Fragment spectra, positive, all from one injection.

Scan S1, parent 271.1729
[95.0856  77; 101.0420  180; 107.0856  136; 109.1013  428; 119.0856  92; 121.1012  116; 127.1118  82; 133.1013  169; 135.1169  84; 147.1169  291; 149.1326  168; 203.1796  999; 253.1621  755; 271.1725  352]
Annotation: Composition C15H27O2S+; not identified further. (p = 0.91). Elutes at 8.7 min.
Assigned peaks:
271.1725 precursor
253.1621 C15H25OS+ (loss of H2O)
203.1796 C15H23+ (loss of H4O2S)
149.1326 C11H17+ (loss of C4H10O2S)
147.1169 C11H15+ (loss of C4H12O2S)
135.1169 C10H15+ (loss of C5H12O2S)
127.1118 C8H15O+ (loss of C7H12OS)
119.0856 C9H11+ (loss of C6H16O2S)
109.1013 C8H13+ (loss of C7H14O2S)
107.0856 C8H11+ (loss of C7H16O2S)
101.0420 C5H9S+ (loss of C10H18O2)
95.0856 C7H11+ (loss of C8H16O2S)

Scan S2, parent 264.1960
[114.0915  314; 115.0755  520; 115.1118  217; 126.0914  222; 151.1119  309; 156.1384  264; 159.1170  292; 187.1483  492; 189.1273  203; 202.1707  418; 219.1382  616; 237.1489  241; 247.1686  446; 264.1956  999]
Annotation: Composition C16H26NO2+; not identified further. (p = 0.98). Elutes at 8.7 min.
Assigned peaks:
264.1956 precursor
247.1686 C16H23O2+ (loss of NH3)
219.1382 C14H19O2+ (loss of C2H7N)
189.1273 C13H17O+ (loss of C3H9NO)
187.1483 C14H19+ (loss of C2H7NO2)
159.1170 C12H15+ (loss of C4H11NO2)
156.1384 C9H18NO+ (loss of C7H8O)
151.1119 C10H15O+ (loss of C6H11NO)
126.0914 C7H12NO+ (loss of C9H14O)
115.1118 C7H15O+ (loss of C9H11NO)
115.0755 C6H11O2+ (loss of C10H15N)
114.0915 C6H12NO+ (loss of C10H14O)

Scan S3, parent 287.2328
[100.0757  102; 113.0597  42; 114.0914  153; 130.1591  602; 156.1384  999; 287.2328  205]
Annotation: Likely formula C15H30N2O3 ([M+H]+, ion C15H31N2O3+). (p = 0.99). Elutes at 8.7 min.
Assigned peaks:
287.2328 precursor
156.1384 C9H18NO+ (loss of C6H13NO2)
130.1591 C8H20N+ (loss of C7H11NO3)
114.0914 C6H12NO+ (loss of C9H19NO2)
113.0597 C6H9O2+ (loss of C9H22N2O)
100.0757 C5H10NO+ (loss of C10H21NO2)

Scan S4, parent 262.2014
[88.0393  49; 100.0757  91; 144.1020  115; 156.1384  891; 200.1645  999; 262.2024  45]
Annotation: Composition C13H28NO4+; not identified further. Class: Carboxylic acids and derivatives. (p = 0.99). Elutes at 8.8 min.
Assigned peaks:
262.2024 precursor
200.1645 C11H22NO2+ (loss of C2H6O2)
156.1384 C9H18NO+ (loss of C4H10O3)
144.1020 C7H14NO2+ (loss of C6H14O2)
100.0757 C5H10NO+ (loss of C8H18O3)
88.0393 C3H6NO2+ (loss of C10H22O2)

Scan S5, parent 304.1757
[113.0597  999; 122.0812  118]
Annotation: Likely formula C14H22O6 ([M+NH4]+, ion C14H26NO6+). Class: Carboxylic acids and derivatives. (p = 0.97). Elutes at 8.8 min.
Chance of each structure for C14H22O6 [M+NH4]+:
C=C(C)C(=O)OCCOCCOCCOC(=O)C(=C)C: 0.42
other: 0.58
Assigned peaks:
113.0597 C6H9O2+ (loss of C8H17NO4)

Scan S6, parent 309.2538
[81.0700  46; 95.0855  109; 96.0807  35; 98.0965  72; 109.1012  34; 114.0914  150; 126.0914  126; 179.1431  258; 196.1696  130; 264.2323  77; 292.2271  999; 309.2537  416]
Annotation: Composition C18H33N2O2+; not identified further. (p = 0.98). Elutes at 8.9 min.
Assigned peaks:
309.2537 precursor
292.2271 C18H30NO2+ (loss of NH3)
264.2323 C17H30NO+ (loss of CH3NO)
196.1696 C12H22NO+ (loss of C6H11NO)
179.1431 C12H19O+ (loss of C6H14N2O)
126.0914 C7H12NO+ (loss of C11H21NO)
114.0914 C6H12NO+ (loss of C12H21NO)
98.0965 C6H12N+
95.0855 C7H11+
81.0700 C6H9+

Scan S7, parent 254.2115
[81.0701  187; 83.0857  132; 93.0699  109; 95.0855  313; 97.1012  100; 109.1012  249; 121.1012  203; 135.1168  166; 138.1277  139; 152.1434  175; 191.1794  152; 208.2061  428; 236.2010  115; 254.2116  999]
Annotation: Composition C15H28NO2+; not identified further. (p = 0.99). Elutes at 8.9 min.
Assigned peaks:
254.2116 precursor
236.2010 C15H26NO+ (loss of H2O)
208.2061 C14H26N+ (loss of CH2O2)
191.1794 C14H23+ (loss of CH5NO2)
152.1434 C10H18N+ (loss of C5H10O2)
138.1277 C9H16N+ (loss of C6H12O2)
135.1168 C10H15+ (loss of C5H13NO2)
109.1012 C8H13+ (loss of C7H15NO2)
97.1012 C7H13+ (loss of C8H15NO2)
95.0855 C7H11+ (loss of C8H17NO2)
93.0699 C7H9+ (loss of C8H19NO2)
83.0857 C6H11+ (loss of C9H17NO2)
81.0701 C6H9+ (loss of C9H19NO2)

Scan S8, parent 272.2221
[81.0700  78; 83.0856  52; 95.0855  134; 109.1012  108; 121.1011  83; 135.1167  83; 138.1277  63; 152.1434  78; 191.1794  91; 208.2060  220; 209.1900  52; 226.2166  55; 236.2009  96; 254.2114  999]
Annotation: Likely formula C15H29NO3 ([M+H]+, ion C15H30NO3+). (p = 0.98). Elutes at 8.9 min.
Chance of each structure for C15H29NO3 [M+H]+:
15-amino-15-oxopentadecanoic acid, NC(=O)CCCCCCCCCCCCCC(=O)O (in silico): 0.16
other: 0.84
Assigned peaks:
254.2114 C15H28NO2+ (loss of H2O)
236.2009 C15H26NO+ (loss of 2 H2O)
226.2166 C14H28NO+ (loss of CH2O2)
209.1900 C14H25O+ (loss of CH5NO2)
208.2060 C14H26N+ (loss of CH2O2 + H2O)
191.1794 C14H23+ (loss of CH7NO3)
152.1434 C10H18N+ (loss of C5H12O3)
138.1277 C9H16N+ (loss of C6H14O3)
135.1167 C10H15+ (loss of C5H15NO3)
109.1012 C8H13+ (loss of C7H17NO3)
95.0855 C7H11+ (loss of C8H19NO3)
83.0856 C6H11+ (loss of C9H19NO3)
81.0700 C6H9+ (loss of C9H21NO3)

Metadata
Source given for the study: environmental samples
MS platform: Q Exactive
Study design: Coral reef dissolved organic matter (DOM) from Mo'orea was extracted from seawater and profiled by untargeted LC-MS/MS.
Material: seawater DOM (PPL extract)
Method: Q Exactive LC-MS/MS, PPL extract
Setting: coral reef, Mo'orea
Project: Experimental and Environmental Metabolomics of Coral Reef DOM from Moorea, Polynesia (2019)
